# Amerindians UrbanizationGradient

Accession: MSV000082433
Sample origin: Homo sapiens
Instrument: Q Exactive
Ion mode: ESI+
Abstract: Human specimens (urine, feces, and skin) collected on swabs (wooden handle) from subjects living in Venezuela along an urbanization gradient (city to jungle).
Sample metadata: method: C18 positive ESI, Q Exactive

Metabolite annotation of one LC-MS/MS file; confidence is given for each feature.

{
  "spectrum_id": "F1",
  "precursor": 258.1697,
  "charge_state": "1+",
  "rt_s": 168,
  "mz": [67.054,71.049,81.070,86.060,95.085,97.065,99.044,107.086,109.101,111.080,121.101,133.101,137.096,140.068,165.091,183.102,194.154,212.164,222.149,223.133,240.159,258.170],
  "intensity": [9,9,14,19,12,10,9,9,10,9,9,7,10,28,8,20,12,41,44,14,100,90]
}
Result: Likely formula C13H23NO4 ([M+H]+, ion C13H24NO4+).
Peak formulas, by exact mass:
  m/z 67.054 C5H7+ (C8H17NO4 lost)
  m/z 71.049 C4H7O+ (C9H17NO3 lost)
  m/z 81.070 C6H9+ (C7H15NO4 lost)
  m/z 86.060 C4H8NO+ (C9H16O3 lost)
  m/z 95.085 C7H11+ (C6H13NO4 lost)
  m/z 97.065 C6H9O+ (C7H15NO3 lost)
  m/z 99.044 C5H7O2+ (C8H17NO2 lost)
  m/z 107.086 C8H11+ (C5H13NO4 lost)
  m/z 109.101 C8H13+ (C5H11NO4 lost)
  m/z 111.080 C7H11O+ (C6H13NO3 lost)
  m/z 133.101 C10H13+ (C3H11NO4 lost)
  m/z 137.096 C9H13O+ (C4H11NO3 lost)
  m/z 165.091 C10H13O2+ (C3H11NO2 lost)
  m/z 183.102 C10H15O3+ (C3H9NO lost)
  m/z 194.154 C12H20NO+ (CH2O2 + H2O lost)
  m/z 212.164 C12H22NO2+ (CH2O2 lost)
  m/z 222.149 C13H20NO2+ (2 H2O lost)
  m/z 223.133 C13H19O3+ (H2O + NH3 lost)
  m/z 240.159 C13H22NO3+ (H2O lost)
  m/z 258.170 C13H24NO4+ precursor

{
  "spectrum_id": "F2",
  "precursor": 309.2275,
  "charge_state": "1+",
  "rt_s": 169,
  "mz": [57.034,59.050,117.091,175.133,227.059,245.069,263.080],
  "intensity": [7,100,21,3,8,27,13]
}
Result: Likely formula C15H32O6 ([M+H]+, ion C15H33O6+).
Candidates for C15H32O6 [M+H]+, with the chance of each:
  0.28 PPG (5), CC(O)COC(C)COC(C)COC(C)COC(C)CO
  0.08 CC(O)COCC(C)OC(C)COCC(C)OC(C)CO
  0.04 CC(O)COC(C)COCC(C)OCC(C)OCC(C)O
  0.03 OCCCOCCCOCCCOCCCOCCCO
  0.57 not listed
Peak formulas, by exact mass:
  m/z 57.034 C3H5O+
  m/z 59.050 C3H7O+
  m/z 117.091 C6H13O2+ (C9H20O4 lost)

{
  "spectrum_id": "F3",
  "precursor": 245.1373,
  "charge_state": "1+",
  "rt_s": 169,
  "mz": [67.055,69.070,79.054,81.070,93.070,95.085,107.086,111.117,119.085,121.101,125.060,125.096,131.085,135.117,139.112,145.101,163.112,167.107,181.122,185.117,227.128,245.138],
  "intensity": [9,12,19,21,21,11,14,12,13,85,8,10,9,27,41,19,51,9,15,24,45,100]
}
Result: Likely formula C12H20O5 ([M+H]+, ion C12H21O5+).
Candidates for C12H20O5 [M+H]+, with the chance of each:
  0.09 Pandangolide 1a, CC1CCCCCC(O)C(=O)C(O)CC(=O)O1
  0.05 6-[5-(carboxymethyl)oxolan-2-yl]hexanoic acid, O=C(O)CCCCCC1CCC(CC(=O)O)O1
  0.03 O=C(O)CCCCCCCC1OC(=O)CC1O
  0.83 not listed
Peak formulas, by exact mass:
  m/z 67.055 C5H7+ (C7H14O5 lost)
  m/z 69.070 C5H9+ (C7H12O5 lost)
  m/z 79.054 C6H7+ (C6H14O5 lost)
  m/z 81.070 C6H9+ (C6H12O5 lost)
  m/z 93.070 C7H9+ (C5H12O5 lost)
  m/z 95.085 C7H11+ (C5H10O5 lost)
  m/z 107.086 C8H11+ (C4H10O5 lost)
  m/z 111.117 C8H15+ (C4H6O5 lost)
  m/z 119.085 C9H11+ (C3H10O5 lost)
  m/z 125.060 C7H9O2+ (C5H12O3 lost)
  m/z 125.096 C8H13O+ (C4H8O4 lost)
  m/z 131.085 C10H11+ (C2H10O5 lost)
  m/z 135.117 C10H15+ (C2H6O5 lost)
  m/z 139.112 C9H15O+ (C3H6O4 lost)
  m/z 145.101 C11H13+ (CH8O5 lost)
  m/z 163.112 C11H15O+ (CH6O4 lost)
  m/z 167.107 C10H15O2+ (C2H6O3 lost)
  m/z 181.122 C11H17O2+ (CH2O2 + H2O lost)
  m/z 185.117 C10H17O3+ (C2H4O2 lost)
  m/z 227.128 C12H19O4+ (H2O lost)
  m/z 245.138 C12H21O5+ precursor

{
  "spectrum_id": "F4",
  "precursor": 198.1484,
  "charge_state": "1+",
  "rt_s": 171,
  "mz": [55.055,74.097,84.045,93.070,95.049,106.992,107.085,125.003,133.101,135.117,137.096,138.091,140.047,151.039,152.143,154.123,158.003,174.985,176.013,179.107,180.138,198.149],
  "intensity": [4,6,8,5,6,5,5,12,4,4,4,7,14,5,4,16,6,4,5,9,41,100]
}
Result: Ion formula C11H20NO2+; adduct and structure open.
Peak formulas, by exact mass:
  m/z 55.055 C4H7+ (C7H13NO2 lost)
  m/z 74.097 C4H12N+ (C7H8O2 lost)
  m/z 84.045 C4H6NO+ (C7H14O lost)
  m/z 93.070 C7H9+ (C4H11NO2 lost)
  m/z 95.049 C6H7O+ (C5H13NO lost)
  m/z 107.085 C8H11+ (C3H9NO2 lost)
  m/z 133.101 C10H13+ (CH7NO2 lost)
  m/z 135.117 C10H15+ (CH5NO2 lost)
  m/z 137.096 C9H13O+ (C2H7NO lost)
  m/z 138.091 C8H12NO+ (C3H8O lost)
  m/z 152.143 C10H18N+ (CH2O2 lost)
  m/z 154.123 C9H16NO+ (C2H4O lost)
  m/z 180.138 C11H18NO+ (H2O lost)
  m/z 198.149 C11H20NO2+ precursor

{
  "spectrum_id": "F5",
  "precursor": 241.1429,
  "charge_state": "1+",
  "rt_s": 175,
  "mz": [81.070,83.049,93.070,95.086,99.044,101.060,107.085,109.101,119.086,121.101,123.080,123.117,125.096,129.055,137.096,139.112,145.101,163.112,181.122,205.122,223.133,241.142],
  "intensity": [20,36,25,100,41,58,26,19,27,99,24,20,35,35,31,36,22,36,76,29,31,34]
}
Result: Ion formula C13H21O4+; adduct and structure open.
Peak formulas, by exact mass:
  m/z 81.070 C6H9+ (C7H12O4 lost)
  m/z 83.049 C5H7O+ (C8H14O3 lost)
  m/z 93.070 C7H9+ (C6H12O4 lost)
  m/z 95.086 C7H11+ (C6H10O4 lost)
  m/z 99.044 C5H7O2+ (C8H14O2 lost)
  m/z 101.060 C5H9O2+ (C8H12O2 lost)
  m/z 107.085 C8H11+ (C5H10O4 lost)
  m/z 109.101 C8H13+ (C5H8O4 lost)
  m/z 119.086 C9H11+ (C4H10O4 lost)
  m/z 123.080 C8H11O+ (C5H10O3 lost)
  m/z 123.117 C9H15+ (C4H6O4 lost)
  m/z 125.096 C8H13O+ (C5H8O3 lost)
  m/z 129.055 C6H9O3+ (C7H12O lost)
  m/z 137.096 C9H13O+ (C4H8O3 lost)
  m/z 139.112 C9H15O+ (C4H6O3 lost)
  m/z 145.101 C11H13+ (C2H8O4 lost)
  m/z 163.112 C11H15O+ (C2H6O3 lost)
  m/z 181.122 C11H17O2+ (C2H4O2 lost)
  m/z 205.122 C13H17O2+ (2 H2O lost)
  m/z 223.133 C13H19O3+ (H2O lost)
  m/z 241.142 C13H21O4+ precursor
